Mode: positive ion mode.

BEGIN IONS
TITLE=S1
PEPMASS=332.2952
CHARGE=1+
219.175 100 C15H23O+
332.295 64 precursor
114.128 38 C7H16N+
127.112 8 C8H15O+
91.054 2
314.285 2
163.112 1
112.112 1
95.086 1
81.070 1
END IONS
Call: Composition C22H38NO+; not identified further. RT 9.6 min.

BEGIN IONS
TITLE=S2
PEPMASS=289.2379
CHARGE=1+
199.169 100 C12H23O2+ (C4H10O2 lost)
157.123 18 C9H17O2+
141.127 17 C9H17O+
171.138 17 C10H19O2+
81.070 12 C6H9+
131.107 7 C7H15O2+
123.117 6 C9H15+
99.081 6 C6H11O+
85.101 4 C6H13+
89.060 2
95.085 1
121.101 1
107.070 1
109.101 1
97.101 1
83.086 1
93.070 1
END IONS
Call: C16H33O4+; most likely C16H32O4 as [M+H]+. No structure assigned. RT 10.9 min.

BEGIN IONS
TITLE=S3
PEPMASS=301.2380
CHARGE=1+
129.055 100 C6H9O3+
147.065 82 C6H11O4+
111.044 56 C6H7O2+
101.060 48 C5H9O2+
171.102 25 C9H15O3+
189.112 7 C9H17O4+
83.049 6 C5H7O+
83.086 6 C6H11+
111.117 3
97.101 3
85.101 2
95.086 2
109.101 2
123.117 2
81.070 2
119.086 2
77.006 1
121.101 1
135.117 1
91.021 1
105.037 1
99.044 1
END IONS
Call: C17H33O4+; most likely C17H32O4 as [M+H]+. No structure assigned. RT 11.1 min.
Possible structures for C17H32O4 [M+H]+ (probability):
  6-O-octan-2-yl 1-O-propyl hexanedioate, CCCCCCC(C)OC(=O)CCCCC(=O)OCCC 0.09
  6-O-(2-ethylhexyl) 1-O-propyl hexanedioate, CCCCC(CC)COC(=O)CCCCC(=O)OCCC 0.08
  6-O-octyl 1-O-propyl hexanedioate, CCCCCCCCOC(=O)CCCCC(=O)OCCC 0.05
  other 0.78

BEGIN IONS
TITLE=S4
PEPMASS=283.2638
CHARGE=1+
83.086 100 C6H11+
97.101 100 C7H13+
95.086 98 C7H11+
135.117 96 C10H15+
81.070 90 C6H9+
121.101 88 C9H13+
247.242 81 C18H31+ (2 H2O lost)
149.133 80 C11H17+
107.086 66 C8H11+
109.101 62 C8H13+
85.101 55 C6H13+
93.070 55 C7H9+
163.148 54
97.065 47 C6H9O+
139.112 43 C9H15O+
265.253 42 C18H33O+ (H2O lost)
125.096 39 C8H13O+
177.164 38
111.117 37 C8H15+
111.080 36 C7H11O+
153.127 34 C10H17O+
123.117 33 C9H15+
END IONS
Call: Composition C18H35O2+; not identified further. RT 10.7 min.

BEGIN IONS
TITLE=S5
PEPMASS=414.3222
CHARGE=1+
243.196 100 C14H27O3+
174.149 15 C9H20NO2+
109.101 11 C8H13+
81.070 11 C6H9+
95.086 9 C7H11+
271.154 9 C14H23O5+
396.363 8
154.123 7 C9H16NO+
99.081 7 C6H11O+
121.065 6 C8H9O+
397.295 6 C23H41O5+ (NH3 lost)
93.070 6 C7H9+
99.117 6 C7H15+
89.060 5
121.101 4 C9H13+
111.117 4 C8H15+
83.086 4 C6H11+
119.086 4 C9H11+
139.112 4 C9H15O+
319.300 4
181.086 4
145.122 4
END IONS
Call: Composition C23H44NO5+; not identified further. RT 10.6 min.

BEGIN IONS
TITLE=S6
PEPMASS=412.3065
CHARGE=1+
186.149 100 C10H20NO2+
154.123 59 C9H16NO+
394.296 35 C23H40NO4+ (H2O lost)
362.269 16 C22H36NO3+ (CH6O2 lost)
109.101 9 C8H13+
412.305 7 precursor
217.123 6 C14H17O2+
95.086 6 C7H11+
180.175 5 C12H22N+
226.180 5 C13H24NO2+
394.347 5
119.086 4 C9H11+
137.096 4
107.086 4
93.070 4
81.070 3
91.054 3
163.148 3
189.128 3
210.186 3
121.101 2
199.112 2
END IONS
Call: C23H42NO5+; most likely C23H41NO5 as [M+H]+. No structure assigned. RT 10.1 min.

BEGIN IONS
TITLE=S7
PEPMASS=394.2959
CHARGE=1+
226.180 100 C13H24NO2+
93.070 77 C7H9+
133.101 65 C10H13+
151.112 57 C10H15O+
168.138 28 C10H18NO+
394.301 26
110.096 14 C7H12N+
150.128 14 C10H16N+
180.175 12 C12H22N+
244.191 9 C13H26NO3+
91.054 6 C7H7+
163.148 6 C12H19+
81.070 5 C6H9+
105.070 4 C8H9+
109.101 4 C8H13+
208.170 4 C13H22NO+
107.086 3
159.065 3
95.086 3
181.159 3
376.287 3
285.170 2
END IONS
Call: Composition C23H40NO4+; not identified further. RT 9.7 min.

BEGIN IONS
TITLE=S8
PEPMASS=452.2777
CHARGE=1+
311.258 100 C19H35O3+
420.272 22
81.070 9 C6H9+
280.264 9 C18H34NO+
121.101 8 C9H13+
95.086 8 C7H11+
109.101 6 C8H13+
83.086 6 C6H11+
155.010 6 C3H8O5P+
93.070 5 C7H9+
237.221 5 C16H29O+
97.101 5 C7H13+
107.086 5 C8H11+
135.117 4 C10H15+
133.101 3
209.081 3
434.265 3
123.080 3
434.340 3
79.054 3
119.085 3
123.117 3
END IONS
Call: lysophosphatidylethanolamine; LPE 16:1; C21H42NO7P; [M+H]+. RT 9.8 min.

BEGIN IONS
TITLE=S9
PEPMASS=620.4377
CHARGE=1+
89.060 100 C4H9O2+
133.086 81 C6H13O3+
277.216 48 C18H29O2+
233.190 31 C16H25O+
121.065 28 C8H9O+
177.112 25 C8H17O4+
165.091 22 C10H13O2+
87.044 19 C4H7O2+
603.411 18 C32H59O10+ (NH3 lost)
147.081 14 C10H11O+
620.439 11 precursor
321.242 9
149.096 9 C10H13O+
491.286 7 C24H43O10+
209.117 7 C12H17O3+
131.070 7 C6H11O3+
177.128 6
191.106 6 C12H15O2+
107.086 5
93.070 5 C7H9+
167.107 5
211.133 5 C12H19O3+
END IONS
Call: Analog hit: Nonoxynol-9 | CCCCCCCCCc1ccc(OCCOCCOCCOCCOCCOCCOCCOCCOCCO)cc1 | [M+NH4]+ | delta -14.0157 | -CH2. Ion C32H62NO10+, neutral C32H58O10. Most simply one CH2 fewer (demethylated form or lower homolog), position undetermined. The scaffold is a hypothesis. RT 10.4 min.

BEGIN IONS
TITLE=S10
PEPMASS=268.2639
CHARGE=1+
268.264 100 precursor
95.086 4 C7H11+
109.101 2 C8H13+
81.070 2 C6H9+
85.101 2 C6H13+
211.206 2 C14H27O+ (C3H7N lost)
97.101 1 C7H13+
123.117 1 C9H15+
83.086 1 C6H11+
222.041 1
218.199 1
111.117 1 C8H15+
93.070 1 C7H9+
121.101 1 C9H13+
137.133 1 C10H17+
113.096 1 C7H13O+
107.085 1 C8H11+
END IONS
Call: Composition C17H34NO+; not identified further. RT 9.6 min.

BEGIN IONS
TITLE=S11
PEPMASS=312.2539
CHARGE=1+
133.101 100 C10H13+
163.133 15 C8H19O3+
105.070 11 C8H9+
107.070 5 C4H11O3+
89.060 4
101.096 2
END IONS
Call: C18H34NO3+; most likely C18H30O3 as [M+NH4]+. No structure assigned. RT 10.7 min.

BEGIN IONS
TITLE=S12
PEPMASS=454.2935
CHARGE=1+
313.274 100 C19H37O3+
210.185 97 C13H24NO+
228.196 33 C13H26NO2+
436.343 12
95.086 11 C7H11+
282.280 10 C18H36NO+
81.070 9 C6H9+
226.180 8 C13H24NO2+
418.332 7
109.101 7 C8H13+
155.011 6 C3H8O5P+
83.086 6 C6H11+
85.101 5 C6H13+
107.086 5 C8H11+
93.070 5 C7H9+
393.241 4 C19H38O6P+ (C2H7NO lost)
97.101 4 C7H13+
180.175 4
254.212 4
121.101 4
149.096 4
133.101 3
END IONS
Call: Lipid: LPE 16:0 (C21H44NO7P, [M+H]+). RT 10.2 min.

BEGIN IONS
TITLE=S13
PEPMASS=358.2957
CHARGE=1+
173.117 100 C9H17O3+
172.133 97 C9H18NO2+
109.101 76 C8H13+
139.075 70 C8H11O2+
154.123 58 C9H16NO+
155.107 46 C9H15O2+
251.201 39
341.269 29 C20H37O4+ (NH3 lost)
75.044 26 C3H7O2+
156.138 23 C9H18NO+
139.112 15 C9H15O+
229.144 14 C12H21O4+
95.086 13 C7H11+
81.070 11 C6H9+
317.191 11
137.096 11 C9H13O+
246.170 10 C12H24NO4+
131.107 10 C7H15O2+
93.070 9 C7H9+
119.086 9 C9H11+
174.149 8 C9H20NO2+
121.101 7 C9H13+
END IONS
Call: Composition C20H40NO4+; not identified further. RT 10.5 min.

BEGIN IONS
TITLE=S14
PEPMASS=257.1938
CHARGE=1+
257.193 100 precursor
95.086 13 C7H11+
109.101 10 C8H13+
81.070 9 C6H9+
97.101 8 C7H13+
123.117 8 C9H15+
83.086 7 C6H11+
137.133 7 C10H17+
111.117 7 C8H15+
77.006 5 C2H5OS+
151.148 4 C11H19+
119.053 3 C5H11OS+
207.211 3 C15H27+ (H2OS lost)
105.037 3 C4H9OS+
91.021 3 C3H7OS+
133.068 3 C6H13OS+
125.133 2 C9H17+
121.101 2 C9H13+
135.117 1 C10H15+
85.065 1 C5H9O+
93.070 1 C7H9+
107.086 1 C8H11+
END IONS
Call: Composition C15H29OS+; not identified further. RT 10.1 min.

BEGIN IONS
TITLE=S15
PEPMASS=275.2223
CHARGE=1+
157.123 100 C9H17O2+
185.154 76 C11H21O2+ (C4H10O2 lost)
89.060 30
85.101 25 C6H13+
107.070 22 C4H11O3+
275.223 12 precursor
143.107 12 C8H15O2+
127.112 11 C8H15O+
95.086 6 C7H11+
109.101 6 C8H13+
131.107 5 C7H15O2+
97.101 5 C7H13+
83.086 4 C6H11+
85.065 4
81.070 3
107.086 3
113.096 3
133.101 2
91.054 2
159.117 2
119.086 2
201.164 2
END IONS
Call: C15H31O4+; most likely C15H30O4 as [M+H]+. No structure assigned. RT 10.7 min.
Possible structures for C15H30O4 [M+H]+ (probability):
  2-(2-butoxyethoxy)ethyl heptanoate, CCCCCCC(=O)OCCOCCOCCCC 0.12
  other 0.88

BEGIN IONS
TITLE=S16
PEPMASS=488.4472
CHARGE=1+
93.070 100 C7H9+
133.101 69 C10H13+
151.112 55 C10H15O+
117.070 50 C9H9+
135.081 44 C9H11O+
168.138 30 C10H18NO+
107.086 23 C8H11+
91.054 21 C7H7+
488.448 17 precursor
153.091 15 C9H13O2+
110.097 15 C7H12N+
262.993 13
338.342 12 C22H44NO+
150.128 12 C10H16N+
81.070 11 C6H9+
98.097 11 C6H12N+
281.004 10
191.164 9
105.070 8 C8H9+
109.101 8 C8H13+
95.086 7 C7H11+
79.054 6 C6H7+
END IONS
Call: Composition C32H58NO2+; not identified further. RT 11.0 min.

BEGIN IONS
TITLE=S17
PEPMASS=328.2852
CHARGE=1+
184.170 100 C11H22NO+
200.165 83 C11H22NO2+
127.112 58 C8H15O+
81.070 45 C6H9+
95.086 44 C7H11+
147.117 40 C11H15+
165.128 38 C11H17O+
85.065 38 C5H9O+
109.101 35 C8H13+
183.138 34 C11H19O2+
149.133 27 C11H17+
201.149 27 C11H21O3+
167.143 27 C11H19O+
311.258 15 C19H35O3+ (NH3 lost)
83.086 14 C6H11+
214.180 13 C12H24NO2+
121.101 13 C9H13+
256.228 11 C15H30NO2+ (C4H8O lost)
123.117 11 C9H15+
111.117 10 C8H15+
119.086 10 C9H11+
161.133 10 C12H17+
END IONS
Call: Composition C19H38NO3+; not identified further. RT 10.6 min.

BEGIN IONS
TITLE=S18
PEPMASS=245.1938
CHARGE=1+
245.194 100 precursor
83.086 19 C6H11+
97.101 12 C7H13+
105.037 8 C4H9OS+
77.006 7 C2H5OS+
119.053 6 C5H11OS+
81.070 6 C6H9+
95.086 6 C7H11+
91.021 5 C3H7OS+
85.101 5 C6H13+
111.117 5 C8H15+
133.068 4 C6H13OS+
177.164 4 C13H21+ (CH8OS lost)
147.084 4 C7H15OS+ (C7H14 lost)
109.101 4 C8H13+
87.027 3 C4H7S+
121.101 3 C9H13+
115.058 3 C6H11S+
101.042 3 C5H9S+
107.086 2 C8H11+
125.133 2 C9H17+
135.117 2
END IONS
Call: C14H29OS+; most likely C14H28OS as [M+H]+. No structure assigned. RT 10.1 min.

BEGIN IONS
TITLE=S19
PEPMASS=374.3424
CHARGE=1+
374.342 100 precursor
85.101 11 C6H13+
114.128 11 C7H16N+
135.080 3 C9H11O+
261.222 2 C18H29O+
166.123 2 C10H16NO+
292.264 2 C19H34NO+ (C6H10 lost)
126.128 2 C8H16N+
248.201 2 C16H26NO+
91.054 1 C7H7+
127.148 1 C9H19+
356.332 1 C25H42N+ (H2O lost)
282.279 1 C18H36NO+ (C7H8 lost)
191.143 1 C13H19O+
83.086 1 C6H11+
END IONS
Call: C25H44NO+; most likely C25H43NO as [M+H]+. No structure assigned. RT 10.1 min.

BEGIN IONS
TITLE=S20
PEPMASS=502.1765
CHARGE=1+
172.956 100 C7H3Cl2O+
277.180 39 C17H25O3+
221.118 27 C13H17O3+
249.185 25 C16H25O2+
165.128 17 C11H17O+
235.170 15 C15H23O2+
267.196 10 C16H27O3+
193.123 9 C12H17O2+
149.096 9 C10H13O+
107.086 8 C8H11+
133.101 7 C10H13+
175.112 7 C12H15O+
203.107 6 C13H15O2+
259.170 6 C17H23O2+
121.101 6 C9H13+
179.107 6 C11H15O2+
159.117 6 C12H15+
93.070 6 C7H9+
137.060 5 C8H9O2+
147.118 5 C11H15+
119.086 5 C9H11+
109.065 5 C7H9O+
END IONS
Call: C24H34Cl2NO6+; most likely C24H30Cl2O6 as [M+NH4]+. No structure assigned. RT 10.6 min.

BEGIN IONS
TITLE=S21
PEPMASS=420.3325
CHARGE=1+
195.123 100 C8H19O5+
135.117 83 C10H15+
89.060 46
95.086 29 C7H11+
191.180 27 C14H23+
107.086 25 C8H11+
133.086 25
109.101 23 C8H13+
121.101 23 C9H13+
151.097 21 C6H15O4+
153.128 16 C10H17O+
83.086 13 C6H11+
93.070 12 C7H9+
149.133 8 C11H17+
125.096 8 C8H13O+
97.065 7 C6H9O+
119.086 7 C9H11+
248.989 7
209.190 6 C14H25O+
177.112 6
81.070 6 C6H9+
91.054 5 C7H7+
END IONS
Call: C22H46NO6+; most likely C22H42O6 as [M+NH4]+. No structure assigned. RT 9.8 min.

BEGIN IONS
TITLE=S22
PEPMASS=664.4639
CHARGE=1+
89.060 100 C4H9O2+
133.086 74 C6H13O3+
277.216 44 C18H29O2+
233.190 33
121.065 23 C8H9O+
177.112 22 C8H17O4+
87.044 22 C4H7O2+
147.081 16 C10H11O+
165.091 15 C10H13O2+
647.437 11 C34H63O11+ (NH3 lost)
664.464 9 precursor
321.243 8 C20H33O3+
131.071 8 C6H11O3+
149.096 7 C10H13O+
209.118 5 C12H17O3+
259.206 5
535.313 5
175.097 5 C8H15O4+
191.106 5 C12H15O2+
135.081 4 C9H11O+
221.138 4 C10H21O5+
163.112 4 C11H15O+
END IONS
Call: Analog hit: Nonoxynol-9 | CCCCCCCCCc1ccc(OCCOCCOCCOCCOCCOCCOCCOCCOCCO)cc1 | [M+NH4]+ | delta +30.0106 | +CH2O. Ion C34H66NO11+, neutral C34H62O11. Treat the relationship as a lead only. RT 10.4 min.

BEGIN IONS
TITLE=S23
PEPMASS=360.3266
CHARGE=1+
360.326 100 precursor
114.128 76 C7H16N+
247.206 49 C17H27O+
177.127 22 C12H17O+
163.112 16 C11H15O+
85.101 7 C6H13+
191.143 5 C13H19O+
135.080 5 C9H11O+
91.054 5 C7H7+
149.096 4 C10H13O+
83.086 3 C6H11+
342.315 3
114.091 3
268.300 2
234.185 2
154.123 2
261.221 2
298.311 2
121.065 2
172.133 2
100.112 2
109.101 2
END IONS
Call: C24H42NO+; most likely C24H41NO as [M+H]+. No structure assigned. RT 10.0 min.

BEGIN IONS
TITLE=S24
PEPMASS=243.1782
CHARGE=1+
243.178 100 precursor
109.101 13 C8H13+
95.086 12 C7H11+
123.117 11 C9H15+
81.070 10 C6H9+
97.101 9 C7H13+
83.086 6 C6H11+
137.133 6 C10H17+
111.117 5 C8H15+
77.006 5 C2H5OS+
193.195 5 C14H25+ (H2OS lost)
119.053 3 C5H11OS+
105.037 3 C4H9OS+
91.021 3 C3H7OS+
85.065 2 C5H9O+
107.086 2 C8H11+
133.068 2 C6H13OS+
189.164 2 C14H21+ (H6OS lost)
121.101 2 C9H13+
93.070 1 C7H9+
99.080 1 C6H11O+
135.117 1 C10H15+
END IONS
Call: Composition C14H27OS+; not identified further. RT 9.8 min.

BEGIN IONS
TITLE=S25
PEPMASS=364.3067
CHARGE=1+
185.154 100 C11H21O2+
199.169 23 C12H23O2+
323.240 10
117.055 10 C5H9O3+
89.060 8
85.101 5 C6H13+
81.070 5 C6H9+
151.097 5 C6H15O4+
85.065 5 C5H9O+
95.086 4 C7H11+
109.101 4
127.112 3
83.086 3
213.185 3
103.039 3
97.101 3
87.044 3
157.122 3
119.070 3
179.092 2
125.096 2
107.070 2
END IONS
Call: C19H42NO5+; most likely C19H38O5 as [M+NH4]+. No structure assigned. RT 11.0 min.
Possible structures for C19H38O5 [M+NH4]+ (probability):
  2-[2-(2-butoxyethoxy)ethoxy]ethyl nonanoate, CCCCCCCCC(=O)OCCOCCOCCOCCCC 0.39
  other 0.61

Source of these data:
Source given for the study: environmental samples
Mass spectrometer: Q Exactive
Study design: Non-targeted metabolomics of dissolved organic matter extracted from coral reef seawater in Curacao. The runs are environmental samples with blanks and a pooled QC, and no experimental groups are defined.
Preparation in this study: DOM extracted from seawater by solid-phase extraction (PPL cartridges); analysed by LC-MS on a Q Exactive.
Sample: setting: coral reef; method: Q Exactive LC-MS; extract: solid-phase extraction (PPL); material: coral reef seawater dissolved organic matter
Project: DOM - Curacao Coral Reef
MassIVE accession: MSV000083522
